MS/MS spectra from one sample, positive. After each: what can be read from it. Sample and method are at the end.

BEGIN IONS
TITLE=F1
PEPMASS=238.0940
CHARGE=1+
166.0725 100 C6H8N5O+ loss of C3H4O2
192.0881 44 C8H10N5O+ loss of CH2O2
174.0762 16
56.0496 15 C3H6N+
238.0935 15 C9H12N5O3+ (precursor)
167.0566 11 C6H7N4O2+ loss of C3H5NO
124.0506 9 C5H6N3O+
74.0237 7 C2H4NO2+
149.0459 6 C6H5N4O+ loss of C3H7NO2
110.0713 6 C5H8N3+
110.0601 6 C6H8NO+
136.0618 6 C5H6N5+
111.0747 5
84.0444 5 C4H6NO+
128.0707 5 C6H10NO2+
102.0550 5 C4H8NO2+
220.0833 4 C9H10N5O2+ loss of H2O
142.0612 4
98.0600 4
74.0600 3
202.0726 3
72.0807 3
55.9345 3
70.0653 3
END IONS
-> Likely formula C9H11N5O3 ([M+H]+, ion C9H12N5O3+). (p = 0.96). Eluted at 1.1 min.
Candidates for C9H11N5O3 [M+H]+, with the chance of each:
  0.11 CC(O)C(=O)Nc1nc2c(ncn2C)c(=O)[nH]1 (in silico)
  0.06 3-(2-amino-8-methyl-6-oxo-1H-purin-9-yl)propanoic acid, Cc1nc2c(=O)[nH]c(N)nc2n1CCC(=O)O
  0.03 Cc1nc2nc(NC(=O)C(C)O)[nH]c(=O)c2[nH]1 (in silico)
  0.80 not listed

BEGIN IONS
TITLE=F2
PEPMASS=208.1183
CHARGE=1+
56.0494 100 C3H6N+
98.0600 76 C5H8NO+
144.0657 55 C6H10NO3+ loss of C2H8O2
88.0756 30 C4H10NO+
104.0706 30 C4H10NO2+
57.0334 24 C3H5O+
74.0236 17 C2H4NO2+
68.0494 15 C4H6N+
148.0971 14 C6H14NO3+ loss of C2H4O2
116.0704 13 C5H10NO2+ loss of C3H8O3
87.0439 12 C4H7O2+
70.0650 9 C4H8N+
58.0650 8 C3H8N+
148.0617 6
82.0650 6 C5H8N+
72.9371 6
74.0601 5 C3H8NO+
146.1176 5 C7H16NO2+ loss of CH2O3
102.0547 5 C4H8NO2+
84.0442 5 C4H6NO+
142.0859 5 C7H12NO2+ loss of CH6O3
59.0491 4 C3H7O+
101.0597 4 C5H9O2+
133.9670 3
90.9477 3
75.0263 3
86.0598 3
116.0786 3
END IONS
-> Ion formula C8H18NO5+; adduct and structure open. (p = 0.99). Eluted at 1.1 min.

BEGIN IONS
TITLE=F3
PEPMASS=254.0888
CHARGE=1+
176.0570 100 C7H6N5O+ loss of C2H6O3
194.0677 47 C7H8N5O2+ loss of C2H4O2
206.0679 27 C8H8N5O2+ loss of CH4O2
166.0726 25 C6H8N5O+ loss of C3H4O3
152.0570 25 C5H6N5O+
86.0600 12 C4H8NO+
254.0897 12 C9H12N5O4+ (precursor)
195.1135 12
208.0832 12 C8H10N5O2+ loss of CH2O2
148.0622 11 C6H6N5+
204.0519 11 C8H6N5O2+ loss of CH6O2
191.0436 10 C7H5N5O2+•
190.0728 10 C8H8N5O+ loss of CH2O2 + H2O
121.0508 8 C5H5N4+
70.0652 5 C4H8N+
222.0630 5 C8H8N5O3+ loss of CH4O
110.0346 4 C4H4N3O+
94.0400 4 C4H4N3+
75.0439 4
236.0803 4
121.0647 4
98.0976 4
124.0512 3
164.0177 3
72.9658 3
END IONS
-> Likely formula C9H11N5O4 ([M+H]+, ion C9H12N5O4+). Likely class: Pteridines and derivatives. (p = 0.99). Eluted at 1.1 min.
Candidates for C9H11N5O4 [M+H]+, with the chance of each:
  0.30 Neopterin, Nc1nc(O)c2nc(C(O)C(O)CO)cnc2n1
  0.12 Nc1nc2nc(C(O)C(O)CO)cnc2c(=O)[nH]1
  0.03 COC(=O)C(O)Cn1cnc2nc(N)[nH]c(=O)c21 (in silico)
  0.55 not listed

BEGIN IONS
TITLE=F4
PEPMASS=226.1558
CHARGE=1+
125.0707 100 C6H9N2O+
70.0648 79 C4H8N+
209.1286 67 C11H17N2O2+ loss of NH3
84.0805 57 C5H10N+
226.1560 17 C11H20N3O2+ (precursor)
154.0735 10
181.1336 9 C10H17N2O+ loss of CH3NO
112.0754 8 C6H10NO+
129.1019 4
98.0597 3
67.0539 3
97.0758 3
120.0551 2
110.0711 2
END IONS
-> Likely formula C11H19N3O2 ([M+H]+, ion C11H20N3O2+). Likely class: Carboxylic acids and derivatives. (p = 0.82). Eluted at 1.1 min.
Candidates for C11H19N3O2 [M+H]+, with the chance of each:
  0.30 NCCCCC1NC(=O)C2CCCN2C1=O
  0.70 not listed

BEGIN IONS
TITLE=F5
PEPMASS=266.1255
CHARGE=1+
174.0778 100 C8H8N5+ loss of C3H8O3
202.0727 37 C9H8N5O+ loss of C2H8O2
137.1074 25 C8H13N2+
248.1158 19
188.0935 19 C9H10N5+ loss of C2H6O3
206.0490 16
71.0491 15 C4H7O+
99.0440 14 C5H7O2+
234.0991 12 C10H12N5O2+ loss of CH4O
84.0443 11 C4H6NO+
266.1247 11 C11H16N5O3+ (precursor)
136.0619 8 C5H6N5+
165.9870 8
164.0380 8
56.0494 8 C3H6N+
164.9843 7
75.0440 7 C3H7O2+
236.0587 6
70.0652 6 C4H8N+
206.0686 6
192.0882 5 C8H10N5O+ loss of C3H6O2
98.0600 5 C5H8NO+
69.0699 4 C5H9+
END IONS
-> Tentative composition C11H16N5O3+. (p = 0.64). Eluted at 1.2 min.

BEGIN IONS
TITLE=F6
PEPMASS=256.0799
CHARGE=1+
210.0740 100 C8H13NNaO4+ loss of CH2O2
256.0797 76 C9H15NNaO6+ (precursor)
192.0630 24 C8H11NNaO3+ loss of CH2O2 + H2O
151.0364 15 C6H8NaO3+
238.0688 9 C9H13NNaO5+ loss of H2O
150.0530 8 C6H9NNaO2+
70.0650 7 C4H8N+
126.0218 6
112.0506 6
57.0697 4 C4H9+
197.0127 4
60.0446 3
120.0895 3
197.1186 3
116.9875 3
END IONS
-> Likely formula C9H15NO6 ([M+Na]+, ion C9H15NNaO6+). This ion alone may not settle the call. (p = 0.92). Eluted at 1.2 min.

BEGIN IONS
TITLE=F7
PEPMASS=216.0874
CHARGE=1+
60.0443 100 C2H6NO+
55.0542 28 C4H7+
83.0490 19 C5H7O+
101.0597 15 C5H9O2+
55.9343 4
56.0494 4
73.0647 4
57.0334 4
100.0756 3
59.0491 3
END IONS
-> Tentative composition C9H14NO5+. (p = 0.86). Eluted at 1.2 min.

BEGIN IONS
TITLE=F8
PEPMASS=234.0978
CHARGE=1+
60.0447 100 C2H6NO+
55.0546 40 C4H7+
128.0715 39 C6H10NO2+
101.0604 36 C5H9O2+
83.0496 30 C5H7O+
100.0763 17 C5H10NO+
82.0656 13 C5H8N+
192.0885 10
56.0498 9 C3H6N+
73.0652 7 C4H9O+
59.0495 6 C3H7O+
129.0555 4 C6H9O3+
57.0338 4
146.0822 3
86.0970 3
55.9347 3
87.1004 2
END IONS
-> Likely formula C9H15NO6 ([M+H]+, ion C9H16NO6+). (p = 0.99). Eluted at 1.2 min.

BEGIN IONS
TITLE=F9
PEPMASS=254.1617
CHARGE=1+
195.1130 100 C10H15N2O2+ loss of CH5N3
194.1290 65 C10H16N3O+ loss of CH4N2O
167.1181 54 C9H15N2O+ loss of C2H5N3O
70.0651 34 C4H8N+
254.1615 31 C11H20N5O2+ (precursor)
98.0601 26 C5H8NO+
125.0710 24 C6H9N2O+
166.1341 15 C9H16N3+ loss of C2H4N2O2
97.0761 10 C5H9N2+
220.1085 4
112.0870 4 C5H10N3+
237.1351 3
122.0965 3
END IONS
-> Ion formula C11H20N5O2+; adduct and structure open. Likely class: Carboxylic acids and derivatives. (p = 1.00). Eluted at 1.2 min.

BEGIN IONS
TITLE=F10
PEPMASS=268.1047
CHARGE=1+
208.0832 100 C8H10N5O2+ loss of C2H4O2
190.0725 87 C8H8N5O+ loss of C2H6O3
236.0782 21 C9H10N5O3+ loss of CH4O
268.1045 18 C10H14N5O4+ (precursor)
218.0677 17 C9H8N5O2+ loss of CH6O2
166.0726 14 C6H8N5O+
206.0676 13 C8H8N5O2+ loss of C2H6O2
121.0510 12 C5H5N4+
124.0507 11 C5H6N3O+
191.0564 9 C8H7N4O2+ loss of C2H7NO2
167.0566 8 C6H7N4O2+
178.0726 7 C7H8N5O+ loss of C3H6O3
149.0460 7 C6H5N4O+
175.0489 4
162.0776 3
220.0834 3
136.0620 3
163.0616 3
122.0350 2
94.0400 2
END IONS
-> Likely formula C10H13N5O4 ([M+H]+, ion C10H14N5O4+). (p = 0.98). Eluted at 1.2 min.

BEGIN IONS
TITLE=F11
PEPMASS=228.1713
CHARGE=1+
84.0807 100 C5H10N+
72.0807 66 C4H10N+
127.0867 66 C6H11N2O+
99.0916 59 C5H11N2+
211.1448 58 C11H19N2O2+ loss of NH3
85.0395 28 C3H5N2O+
82.0651 26 C5H8N+
112.0756 25 C6H10NO+
183.1495 25 C10H19N2O+ loss of CH3NO
138.1279 19 C9H16N+ loss of C2H6N2O2
70.0651 16 C4H8N+
85.0841 15
228.1717 14 C11H22N3O2+ (precursor)
86.0962 10 C5H12N+
55.0542 10 C4H7+
67.0542 8 C5H7+
129.1024 8 C6H13N2O+ loss of C5H9NO
110.0715 7 C5H8N3+
55.9343 7
60.0443 5 C2H6NO+
153.9858 5
113.0348 5 C4H5N2O2+
166.0977 4 C8H12N3O+ loss of C3H10O
121.0650 4 C8H9O+
124.0750 4
95.0492 3
57.0697 3
98.9554 3
END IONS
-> Ion formula C11H22N3O2+; adduct and structure open. Likely class: Carboxylic acids and derivatives. (p = 0.97). Eluted at 1.3 min.
Candidates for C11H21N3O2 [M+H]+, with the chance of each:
  0.10 3-(4-aminobutyl)-6-propan-2-ylpiperazine-2,5-dione, CC(C)C1NC(=O)C(CCCCN)NC1=O (in silico)
  0.90 not listed

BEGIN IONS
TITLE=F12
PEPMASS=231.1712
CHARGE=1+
98.0963 100 C6H12N+
157.1336 51 C8H17N2O+ loss of C3H6O2
84.0806 18 C5H10N+
86.0962 14 C5H12N+
128.1069 8 C7H14NO+
231.1712 8 C11H23N2O3+ (precursor)
138.0220 3
139.0248 3
69.0697 2
70.0650 2
60.0442 2
END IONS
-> Likely formula C11H22N2O3 ([M+H]+, ion C11H23N2O3+). (p = 0.96). Eluted at 1.3 min.

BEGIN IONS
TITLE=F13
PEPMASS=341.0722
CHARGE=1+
211.0084 100 C5H7O9+
192.9977 86 C5H5O8+
154.9819 80 C2H3O8+
180.9978 45 C4H5O8+
249.0241 32 C8H9O9+ loss of C3H8O3
267.0345 26 C8H11O10+ loss of C3H6O2
237.0239 18 C7H9O9+
172.9926 15 C2H5O9+
166.9822 14 C3H3O8+
178.9822 14 C4H3O8+
208.9926 14 C5H5O9+
195.0133 14 C5H7O8+
113.0598 13 C6H9O2+
225.0243 12 C6H9O9+
196.9926 11 C4H5O9+
199.0080 10 C4H7O9+
293.0502 10 C10H13O10+ loss of CH4O2
323.0609 9 C11H15O11+ loss of H2O
207.0137 9 C6H7O8+
190.9820 9 C5H3O8+
255.0343 7 C7H11O10+ loss of C4H6O2
213.0246 6 C5H9O9+
168.9977 5 C3H5O8+
95.0492 5 C6H7O+
156.9977 4 C2H5O8+
116.9663 4
183.0135 4 C4H7O8+
235.0084 3
END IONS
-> The ion is best explained as C11H17O12+. Eluted at 1.3 min.

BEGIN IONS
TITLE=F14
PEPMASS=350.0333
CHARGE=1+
189.9926 100 C6H6O5S+•
201.9927 91 C7H6O5S+•
145.9663 91 C4H2O4S+•
171.9821 83 C6H4O4S+•
187.9771 38 C6H4O5S+•
128.9636 37 C4HO3S+
203.0006 33 C7H7O5S+
147.9820 32
163.9770 31
117.0548 28
146.9741 28 C4H3O4S+
158.9742 22 C5H3O4S+
234.0191 22
221.0113 20
144.9585 20 C4HO4S+
204.0084 20
90.9478 19
113.0599 18
129.9714 18 C4H2O3S+•
131.9506 17 C3O4S+•
220.0034 16
263.0219 15
143.9870 15 C5H4O3S+•
258.0191 14
132.9584 14 C3HO4S+
262.0141 14
185.9978 14 C7H6O4S+•
72.9373 13
END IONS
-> Precursor ion composition C15H12NO7S+; no structure assigned. Eluted at 1.4 min.

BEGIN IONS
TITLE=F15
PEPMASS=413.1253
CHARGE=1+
136.0618 100 C5H6N5+
97.0282 26 C5H5O2+
130.0499 12 C5H8NO3+
162.0221 8 C5H8NO3S+
200.0380 5 C8H10NO3S+
218.0489 4
122.0268 3
224.0386 2
END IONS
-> Likely formula C15H20N6O6S ([M+H]+, ion C15H21N6O6S+). Likely class: 5'-deoxyribonucleosides. (p = 0.99). Eluted at 1.4 min.
Candidates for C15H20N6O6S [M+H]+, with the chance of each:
  0.22 CC(=O)NC(CSCC1OC(n2cnc3c(N)ncnc32)C(O)C1O)C(=O)O (in silico)
  0.78 not listed

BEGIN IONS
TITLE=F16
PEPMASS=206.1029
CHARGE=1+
90.0548 100 C3H8NO2+
72.0442 46 C3H6NO+
128.0706 35 C6H10NO2+ loss of C2H6O3
73.0283 31 C3H5O2+
71.0490 30 C4H7O+
70.0286 18 C3H4NO+
188.0920 17 C8H14NO4+ loss of H2O
99.0440 15 C5H7O2+
116.0342 12 C4H6NO3+ loss of C4H10O2
55.0178 11 C3H3O+
98.0236 9 C4H4NO2+
170.0815 9 C8H12NO3+ loss of 2 H2O
110.0600 8 C6H8NO+ loss of C2H8O4
59.0490 8 C3H7O+
89.0596 8 C4H9O2+
55.0542 7 C4H7+
146.0812 6
69.0334 5 C4H5O+
160.0970 4
100.0392 4 C4H6NO2+
116.0706 3 C5H10NO2+ loss of C3H6O3
73.0647 3 C4H9O+
53.0385 3 C4H5+
100.0756 3
82.0650 3 C5H8N+
72.0806 2 C4H10N+
81.0334 2 C5H5O+
END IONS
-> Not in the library, but it fragments like pantothenic acid (CC(C)(CO)C(O)C(=O)NCCC(=O)O) offset by -14.0157 = -CH2. Ion C8H16NO5+, neutral C8H15NO5. Reads as one CH2 fewer (demethylated form or lower homolog). Treat the relationship as a lead only. Eluted at 1.4 min.

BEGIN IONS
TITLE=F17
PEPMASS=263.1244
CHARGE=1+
115.0397 100 C5H7O3+
70.0655 53 C4H8N+
86.0605 51 C4H8NO+
116.0715 29 C5H10NO2+
87.0446 28 C4H7O2+
114.0557 21 C5H8NO2+
131.0825 20 C5H11N2O2+
55.0182 17 C3H3O+
85.0765 14 C4H9N2+
68.0498 12 C4H6N+
213.0893 4
69.0339 3
56.0497 3
96.0450 3
END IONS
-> Likely formula C10H18N2O6 ([M+H]+, ion C10H19N2O6+). Likely class: Carboxylic acids and derivatives. (p = 0.98). Eluted at 1.4 min.
Candidates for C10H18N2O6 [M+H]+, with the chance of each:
  0.08 COC(=O)CCC(=O)N(O)CCCC(N)C(=O)O (in silico)
  0.07 NC(CCCN(O)C(=O)CCCC(=O)O)C(=O)O (in silico)
  0.85 not listed

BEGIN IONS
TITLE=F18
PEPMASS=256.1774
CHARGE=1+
197.1287 100 C10H17N2O2+ loss of CH5N3
169.1339 67 C9H17N2O+ loss of C2H5N3O
98.0602 41 C5H8NO+
256.1767 24 C11H22N5O2+ (precursor)
70.0653 22 C4H8N+
60.0558 12
152.1073 12 C9H14NO+
72.0809 12 C4H10N+
124.1122 11 C8H14N+
127.0869 9 C6H11N2O+
99.0917 7 C5H11N2+
71.0492 6 C4H7O+
239.1510 6 C11H19N4O2+ loss of NH3
112.0872 4
196.1448 4
168.1495 4
88.0756 3
157.1088 3
228.1831 3
55.0544 2
197.1075 2
115.0863 2
197.1599 2
85.0396 2
57.0700 2
END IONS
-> Likely formula C11H21N5O2 ([M+H]+, ion C11H22N5O2+). Likely class: Carboxylic acids and derivatives. (p = 0.99). Eluted at 1.4 min.
Candidates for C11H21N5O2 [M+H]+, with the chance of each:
  0.20 CC(C)C1NC(=O)C(CCCNC(=N)N)NC1=O (in silico)
  0.80 not listed

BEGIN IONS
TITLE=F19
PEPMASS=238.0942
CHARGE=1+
178.0728 100 C7H8N5O+ loss of C2H4O2
152.0570 47 C5H6N5O+ loss of C4H6O2
188.0571 23 C8H6N5O+ loss of CH6O2
166.0728 22 C6H8N5O+ loss of C3H4O2
192.0884 15 C8H10N5O+ loss of CH2O2
59.0492 14 C3H7O+
238.0941 14 C9H12N5O3+ (precursor)
153.0410 11 C5H5N4O2+ loss of C4H7NO
206.0681 7 C8H8N5O2+ loss of CH4O
151.9769 7
177.9927 6
55.9345 5
133.9662 5
87.0441 4 C4H7O2+
90.9478 4
72.9372 4
179.0568 4
165.9928 4
167.0567 4
220.0833 4
110.0351 3
205.0603 3
135.0307 3
129.9714 3
149.9615 2
163.9767 2
124.0508 2
END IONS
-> Likely formula C9H11N5O3 ([M+H]+, ion C9H12N5O3+). (p = 0.94). Eluted at 1.5 min.

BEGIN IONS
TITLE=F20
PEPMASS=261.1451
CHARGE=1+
86.0964 100 C5H12N+
98.0964 53 C6H12N+
84.0807 52 C5H10N+
115.0390 43 C5H7O3+
70.0651 35 C4H8N+
84.0444 30 C4H6NO+
131.1181 25 C6H15N2O+
114.0916 22 C6H12NO+
138.0551 19 C7H8NO2+
85.0886 16
87.0439 13 C4H7O2+
144.0659 12 C6H10NO3+
244.1193 11
55.0178 10 C3H3O+
100.0394 9 C4H6NO2+
56.0495 7 C3H6N+
149.0242 7
56.9649 6
96.0807 6 C6H10N+
69.0698 6 C5H9+
131.0013 5
130.0501 5 C5H8NO3+
102.0370 4
107.0494 4 C7H7O+
72.0807 4 C4H10N+
83.0602 4
122.0968 4
85.0394 3
END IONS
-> Ion formula C11H21N2O5+; adduct and structure open. (p = 0.96). Eluted at 1.5 min.

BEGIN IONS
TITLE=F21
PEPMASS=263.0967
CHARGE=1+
263.0973 100 C12H15N4OS+ (precursor)
115.0212 44 C5H7OS+
232.0794 22
149.0827 18 C7H9N4+
147.0788 9 C8H9N3+•
199.0978 9 C11H11N4+ loss of CH4OS
118.9346 5
237.7841 5
67.0985 5
END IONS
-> C12H14N4OS, seen as [M+H]+; assigned to Thiochrome, CC1=C(CCO)SC2=Nc3nc(C)ncc3CN21. Likely class: Diazines. (p = 0.90). Eluted at 1.5 min.
Candidates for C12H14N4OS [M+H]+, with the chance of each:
  0.90 Thiochrome, CC1=C(CCO)SC2=Nc3nc(C)ncc3CN21
  0.10 not listed

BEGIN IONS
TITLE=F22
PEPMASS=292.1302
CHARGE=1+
136.0757 100 C8H10NO+
107.0490 51 C7H7O+
84.0442 29 C4H6NO+
247.1083 13 C13H15N2O3+ loss of CH3NO
156.1383 7
202.0864 7 C12H12NO2+ loss of C2H6N2O2
119.0490 5 C8H7O+
153.0658 3
125.0709 3
91.0544 3
275.1028 3
END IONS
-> Ion formula C14H18N3O4+; adduct and structure open. Likely class: Carboxylic acids and derivatives. (p = 1.00). Eluted at 1.5 min.
Candidates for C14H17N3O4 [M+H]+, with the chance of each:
  0.12 NC(=O)CCC1NC(=O)C(Cc2ccc(O)cc2)NC1=O (in silico)
  0.88 not listed

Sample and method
Organism or sample type: Streptomyces coelicolor
Instrument: Orbitrap ID-X
Preparation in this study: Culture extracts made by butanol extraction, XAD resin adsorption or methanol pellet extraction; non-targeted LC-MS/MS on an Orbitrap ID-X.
Sample: extract: butanol; method: Orbitrap ID-X LC-MS/MS
Project: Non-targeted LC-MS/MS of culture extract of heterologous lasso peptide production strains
